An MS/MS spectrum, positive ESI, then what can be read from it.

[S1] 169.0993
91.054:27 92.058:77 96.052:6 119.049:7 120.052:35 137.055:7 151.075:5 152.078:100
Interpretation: Unknown. Retention 2.1 min.

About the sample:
Instrument: Thermo Fusion
Method: positive ion mode
Run type: standard
Material: metabolite standards
Data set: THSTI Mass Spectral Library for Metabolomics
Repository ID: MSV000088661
